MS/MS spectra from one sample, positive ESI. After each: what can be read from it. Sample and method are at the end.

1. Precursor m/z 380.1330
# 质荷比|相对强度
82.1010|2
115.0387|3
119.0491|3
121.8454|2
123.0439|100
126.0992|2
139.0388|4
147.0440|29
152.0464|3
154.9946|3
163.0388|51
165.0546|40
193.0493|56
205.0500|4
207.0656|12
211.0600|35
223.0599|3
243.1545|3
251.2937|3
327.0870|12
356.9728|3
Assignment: C18H22NO8+; most likely C18H18O8 as [M+NH4]+. No structure assigned. Class: Flavonoids. Retention time: 7.8 min.
Fragment ions: 123.0439 C7H7O2+; 139.0388 C7H7O3+; 147.0440 C9H7O2+; 163.0388 C9H7O3+; 165.0546 C9H9O3+; 193.0493 C10H9O4+; 205.0500 C11H9O4+; 207.0656 C11H11O4+; 211.0600 C10H11O5+; 327.0870 C18H15O6+

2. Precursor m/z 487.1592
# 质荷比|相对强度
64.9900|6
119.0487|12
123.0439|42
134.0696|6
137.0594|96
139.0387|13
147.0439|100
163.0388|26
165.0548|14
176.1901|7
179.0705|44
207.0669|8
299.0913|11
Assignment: The ion is C25H27O10+. Class: Flavonoids. Retention time: 7.8 min.
Fragment ions: 119.0487 C8H7O+; 123.0439 C7H7O2+; 137.0594 C8H9O2+; 139.0387 C7H7O3+; 147.0439 C9H7O2+; 163.0388 C9H7O3+; 165.0548 C9H9O3+; 179.0705 C10H11O3+; 299.0913 C17H15O5+

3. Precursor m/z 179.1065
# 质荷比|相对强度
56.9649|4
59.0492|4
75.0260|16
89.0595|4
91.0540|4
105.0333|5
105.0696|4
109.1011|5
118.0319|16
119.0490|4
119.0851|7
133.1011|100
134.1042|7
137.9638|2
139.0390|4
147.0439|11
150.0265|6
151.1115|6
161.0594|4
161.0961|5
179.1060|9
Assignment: C11H15O2+; most likely C11H14O2 as [M+H]+. No structure assigned. Retention time: 7.8 min.
Fragment ions: 59.0492 C3H7O+; 91.0540 C7H7+; 105.0333 C7H5O+; 105.0696 C8H9+; 109.1011 C8H13+; 119.0851 C9H11+; 133.1011 C10H13+; 151.1115 C10H15O+; 161.0961 C11H13O+; 179.1060 precursor

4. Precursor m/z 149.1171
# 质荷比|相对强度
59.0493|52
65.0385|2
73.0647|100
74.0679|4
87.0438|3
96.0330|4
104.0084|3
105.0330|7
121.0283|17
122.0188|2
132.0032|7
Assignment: C7H17O3+; most likely C7H16O3 as [M+H]+. No structure assigned. Class: Organooxygen compounds. Retention time: 7.9 min.
Fragment ions: 59.0493 C3H7O+; 73.0647 C4H9O+

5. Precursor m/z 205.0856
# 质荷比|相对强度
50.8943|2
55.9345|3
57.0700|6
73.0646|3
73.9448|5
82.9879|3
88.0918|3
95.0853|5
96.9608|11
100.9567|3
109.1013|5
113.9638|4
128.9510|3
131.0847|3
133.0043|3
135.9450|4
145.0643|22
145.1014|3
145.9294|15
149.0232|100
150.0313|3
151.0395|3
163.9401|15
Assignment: The ion is C12H13O3+. Retention time: 7.9 min.
Chance of each structure for C12H14O4 [M+H-H2O]+: Diethyl phthalate, CCOC(=O)c1ccccc1C(=O)OCC 0.23; Monobutyl phthalate, CCCCOC(=O)c1ccccc1C(=O)O 0.08; none of these 0.69
Fragment ions: 57.0700 C4H9+; 145.0643 C10H9O+; 149.0232 C8H5O3+

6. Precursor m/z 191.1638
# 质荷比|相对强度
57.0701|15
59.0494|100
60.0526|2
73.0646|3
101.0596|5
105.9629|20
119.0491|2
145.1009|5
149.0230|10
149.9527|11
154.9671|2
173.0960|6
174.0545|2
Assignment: C10H23O3+; most likely C10H22O3 as [M+H]+. No structure assigned. Class: Organooxygen compounds. Retention time: 7.9 min.
Chance of each structure for C10H22O3 [M+H]+: 1-(1-butoxypropan-2-yloxy)propan-2-ol, CCCCOCC(C)OCC(C)O 0.20; 2-(2-butoxypropoxy)propan-1-ol, CCCCOC(C)COC(C)CO 0.04; none of these 0.76
Fragment ions: 57.0701 C4H9+; 59.0494 C3H7O+; 101.0596 C5H9O2+

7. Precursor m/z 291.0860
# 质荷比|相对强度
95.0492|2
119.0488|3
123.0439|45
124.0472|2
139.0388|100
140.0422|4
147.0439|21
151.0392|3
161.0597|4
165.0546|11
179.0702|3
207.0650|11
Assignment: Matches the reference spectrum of epicatechin. Formula C15H14O6, ion [M+H]+, structure Oc1cc(O)c2c(c1)OC(c1ccc(O)c(O)c1)C(O)C2. The isomer 3`,4,4`,5,7-Pentahydroxyflavan (Oc1cc(O)c2c(c1)OC(c1ccc(O)c(O)c1)CC2O) fits about as well. Belongs to Flavonoids. Retention time: 7.9 min.
Fragment ions: 95.0492 C6H7O+; 119.0488 C8H7O+; 123.0439 C7H7O2+; 139.0388 C7H7O3+; 147.0439 C9H7O2+; 151.0392 C8H7O3+; 161.0597 C10H9O2+; 165.0546 C9H9O3+; 179.0702 C10H11O3+; 207.0650 C11H11O4+

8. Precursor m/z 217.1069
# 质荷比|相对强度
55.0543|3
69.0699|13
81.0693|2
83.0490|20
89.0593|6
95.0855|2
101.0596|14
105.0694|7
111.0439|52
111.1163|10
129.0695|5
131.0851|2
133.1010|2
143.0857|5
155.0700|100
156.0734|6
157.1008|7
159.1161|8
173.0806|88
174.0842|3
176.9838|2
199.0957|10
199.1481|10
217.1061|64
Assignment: The ion is C10H17O5+. Retention time: 7.9 min.
Fragment ions: 69.0699 C5H9+; 83.0490 C5H7O+; 89.0593 C4H9O2+; 101.0596 C5H9O2+; 105.0694 C8H9+; 111.0439 C6H7O2+; 111.1163 C8H15+; 155.0700 C8H11O3+; 173.0806 C8H13O4+; 199.0957 C10H15O4+; 217.1061 precursor

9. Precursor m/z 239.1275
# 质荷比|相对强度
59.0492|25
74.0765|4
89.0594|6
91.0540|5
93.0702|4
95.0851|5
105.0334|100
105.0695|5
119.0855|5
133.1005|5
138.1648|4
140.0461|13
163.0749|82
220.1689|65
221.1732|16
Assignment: C13H19O4+; most likely C13H18O4 as [M+H]+. No structure assigned. Retention time: 8.0 min.
Chance of each structure for C13H18O4 [M+H]+: 2-[2-(2-methoxyethoxy)ethoxy]-1-phenylethanone, COCCOCCOCC(=O)c1ccccc1 0.14; 1-(2-hydroxypropoxy)propan-2-yl benzoate, CC(O)COCC(C)OC(=O)c1ccccc1 0.09; none of these 0.77
Fragment ions: 59.0492 C3H7O+; 89.0594 C4H9O2+; 91.0540 C7H7+; 93.0702 C7H9+; 95.0851 C7H11+; 105.0334 C7H5O+; 105.0695 C8H9+; 119.0855 C9H11+; 133.1005 C10H13+; 140.0461 C7H8O3+•; 163.0749 C10H11O2+

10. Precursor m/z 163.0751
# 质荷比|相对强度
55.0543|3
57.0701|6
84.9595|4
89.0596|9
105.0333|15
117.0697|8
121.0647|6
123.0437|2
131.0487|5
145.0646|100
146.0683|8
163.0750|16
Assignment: The ion is C10H11O2+. Possibly formed in the source. Retention time: 8.0 min.
Fragment ions: 105.0333 C7H5O+; 117.0697 C9H9+; 121.0647 C8H9O+; 131.0487 C9H7O+; 145.0646 C10H9O+; 163.0750 precursor

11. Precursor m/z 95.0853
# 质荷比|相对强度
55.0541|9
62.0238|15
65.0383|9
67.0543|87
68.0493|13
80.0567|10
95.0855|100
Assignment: The ion is C7H11+. Possibly formed in the source. Retention time: 8.0 min.
Fragment ions: 55.0541 C4H7+; 65.0383 C5H5+; 67.0543 C5H7+; 95.0855 precursor

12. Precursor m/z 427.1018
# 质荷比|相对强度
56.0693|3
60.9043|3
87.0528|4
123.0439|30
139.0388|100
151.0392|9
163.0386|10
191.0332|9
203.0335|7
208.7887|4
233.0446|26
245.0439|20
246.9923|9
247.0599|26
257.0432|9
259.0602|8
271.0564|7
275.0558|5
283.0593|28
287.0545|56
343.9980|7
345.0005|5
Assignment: C22H19O9+; most likely C22H18O9 as [M+H]+. No structure assigned. Retention time: 8.0 min.
Fragment ions: 123.0439 C7H7O2+; 139.0388 C7H7O3+; 151.0392 C8H7O3+; 163.0386 C9H7O3+; 191.0332 C10H7O4+; 203.0335 C11H7O4+; 233.0446 C12H9O5+; 245.0439 C13H9O5+; 247.0599 C13H11O5+; 257.0432 C14H9O5+; 259.0602 C14H11O5+; 283.0593 C16H11O5+; 287.0545 C15H11O6+

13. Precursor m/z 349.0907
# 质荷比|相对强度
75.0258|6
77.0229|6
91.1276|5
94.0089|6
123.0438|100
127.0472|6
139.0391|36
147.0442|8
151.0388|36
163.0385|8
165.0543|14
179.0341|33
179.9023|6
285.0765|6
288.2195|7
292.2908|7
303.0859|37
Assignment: C17H17O8+; most likely C17H16O8 as [M+H]+. No structure assigned. Class: Flavonoids. Retention time: 8.1 min.
Chance of each structure for C17H16O8 [M+H]+: O=C(O)Cc1c(O)cc(O)c2c1OC(c1ccc(O)c(O)c1)C(O)C2 0.35; O=C(O)Cc1c(O)cc2c(c1O)CC(O)C(c1ccc(O)c(O)c1)O2 0.08; none of these 0.57
Fragment ions: 77.0229 C2H5O3+; 123.0438 C7H7O2+; 139.0391 C7H7O3+; 147.0442 C9H7O2+; 151.0388 C8H7O3+; 163.0385 C9H7O3+; 165.0543 C9H9O3+; 179.0341 C9H7O4+; 303.0859 C16H15O6+

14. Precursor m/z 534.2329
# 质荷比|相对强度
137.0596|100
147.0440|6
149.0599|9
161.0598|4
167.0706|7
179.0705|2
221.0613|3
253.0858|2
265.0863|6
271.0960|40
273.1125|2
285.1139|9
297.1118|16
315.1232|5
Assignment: C27H36NO10+; most likely C27H32O10 as [M+NH4]+. No structure assigned. Class: Dibenzylbutane lignans. Retention time: 8.1 min.
Chance of each structure for C27H32O10 [M+NH4]+: COc1cc(C(O)C(CO)Oc2ccc(C(O)C(CO)c3ccc(O)c(OC)c3)cc2OC)ccc1O 0.44; COc1cc(C(O)C(CO)Oc2ccc(C(O)C(CO)Oc3ccccc3OC)cc2OC)ccc1O 0.06; none of these 0.50
Fragment ions: 137.0596 C8H9O2+; 147.0440 C9H7O2+; 149.0599 C9H9O2+; 161.0598 C10H9O2+; 167.0706 C9H11O3+; 265.0863 C17H13O3+; 271.0960 C16H15O4+; 297.1118 C18H17O4+; 315.1232 C18H19O5+

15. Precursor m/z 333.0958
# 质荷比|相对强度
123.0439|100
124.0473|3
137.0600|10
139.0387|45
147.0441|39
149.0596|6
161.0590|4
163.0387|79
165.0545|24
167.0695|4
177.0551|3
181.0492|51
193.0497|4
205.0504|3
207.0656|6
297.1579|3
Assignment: C17H17O7+; most likely C17H16O7 as [M+H]+. No structure assigned. Class: Flavonoids. Retention time: 8.1 min.
Fragment ions: 123.0439 C7H7O2+; 137.0600 C8H9O2+; 139.0387 C7H7O3+; 147.0441 C9H7O2+; 149.0596 C9H9O2+; 161.0590 C10H9O2+; 163.0387 C9H7O3+; 165.0545 C9H9O3+; 167.0695 C9H11O3+; 181.0492 C9H9O4+; 207.0656 C11H11O4+

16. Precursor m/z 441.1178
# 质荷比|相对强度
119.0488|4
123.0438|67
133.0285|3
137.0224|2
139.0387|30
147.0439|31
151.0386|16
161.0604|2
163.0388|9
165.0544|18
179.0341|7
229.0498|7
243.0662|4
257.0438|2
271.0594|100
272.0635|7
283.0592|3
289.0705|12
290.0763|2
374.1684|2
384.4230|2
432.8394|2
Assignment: C23H21O9+; most likely C23H20O9 as [M+H]+. No structure assigned. Class: Flavonoids. Retention time: 8.1 min.
Fragment ions: 123.0438 C7H7O2+; 139.0387 C7H7O3+; 147.0439 C9H7O2+; 151.0386 C8H7O3+; 163.0388 C9H7O3+; 165.0544 C9H9O3+; 179.0341 C9H7O4+; 229.0498 C13H9O4+; 271.0594 C15H11O5+; 289.0705 C15H13O6+

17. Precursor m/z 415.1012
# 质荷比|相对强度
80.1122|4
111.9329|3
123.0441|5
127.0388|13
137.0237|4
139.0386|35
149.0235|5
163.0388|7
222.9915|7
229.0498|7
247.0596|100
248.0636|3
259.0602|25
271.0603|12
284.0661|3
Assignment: C21H19O9+; most likely C21H18O9 as [M+H]+. No structure assigned. Retention time: 8.2 min.
Fragment ions: 123.0441 C7H7O2+; 127.0388 C6H7O3+; 139.0386 C7H7O3+; 149.0235 C8H5O3+; 163.0388 C9H7O3+; 229.0498 C13H9O4+; 247.0596 C13H11O5+; 259.0602 C14H11O5+; 271.0603 C15H11O5+

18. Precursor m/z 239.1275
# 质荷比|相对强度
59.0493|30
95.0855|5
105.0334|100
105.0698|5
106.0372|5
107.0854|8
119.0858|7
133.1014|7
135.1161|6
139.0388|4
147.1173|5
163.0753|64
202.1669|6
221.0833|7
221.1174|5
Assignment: C13H19O4+; most likely C13H18O4 as [M+H]+. No structure assigned. Retention time: 8.2 min.
Chance of each structure for C13H18O4 [M+H]+: 2-[2-(2-methoxyethoxy)ethoxy]-1-phenylethanone, COCCOCCOCC(=O)c1ccccc1 0.14; 1-(2-hydroxypropoxy)propan-2-yl benzoate, CC(O)COCC(C)OC(=O)c1ccccc1 0.09; none of these 0.77
Fragment ions: 59.0493 C3H7O+; 95.0855 C7H11+; 105.0334 C7H5O+; 105.0698 C8H9+; 107.0854 C8H11+; 119.0858 C9H11+; 133.1014 C10H13+; 135.1161 C10H15+; 139.0388 C7H7O3+; 147.1173 C11H15+; 163.0753 C10H11O2+; 221.1174 C13H17O3+

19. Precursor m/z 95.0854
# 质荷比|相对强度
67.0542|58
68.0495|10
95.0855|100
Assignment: The ion is C7H11+. Possibly formed in the source. Retention time: 8.2 min.
Fragment ions: 67.0542 C5H7+; 95.0855 precursor

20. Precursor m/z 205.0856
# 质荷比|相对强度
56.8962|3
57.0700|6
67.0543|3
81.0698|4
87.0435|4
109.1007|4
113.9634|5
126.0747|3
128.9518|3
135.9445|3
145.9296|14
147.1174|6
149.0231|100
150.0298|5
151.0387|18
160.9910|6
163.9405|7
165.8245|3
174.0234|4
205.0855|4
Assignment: The ion is C12H13O3+. Retention time: 8.2 min.
Chance of each structure for C12H14O4 [M+H-H2O]+: Diethyl phthalate, CCOC(=O)c1ccccc1C(=O)OCC 0.22; Monobutyl phthalate, CCCCOC(=O)c1ccccc1C(=O)O 0.11; none of these 0.67
Fragment ions: 57.0700 C4H9+; 149.0231 C8H5O3+; 151.0387 C8H7O3+; 205.0855 precursor

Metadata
The study covers: Aspergillaceae sp., Meruliaceae sp.
Mass spectrometer: Q Exactive Plus
Study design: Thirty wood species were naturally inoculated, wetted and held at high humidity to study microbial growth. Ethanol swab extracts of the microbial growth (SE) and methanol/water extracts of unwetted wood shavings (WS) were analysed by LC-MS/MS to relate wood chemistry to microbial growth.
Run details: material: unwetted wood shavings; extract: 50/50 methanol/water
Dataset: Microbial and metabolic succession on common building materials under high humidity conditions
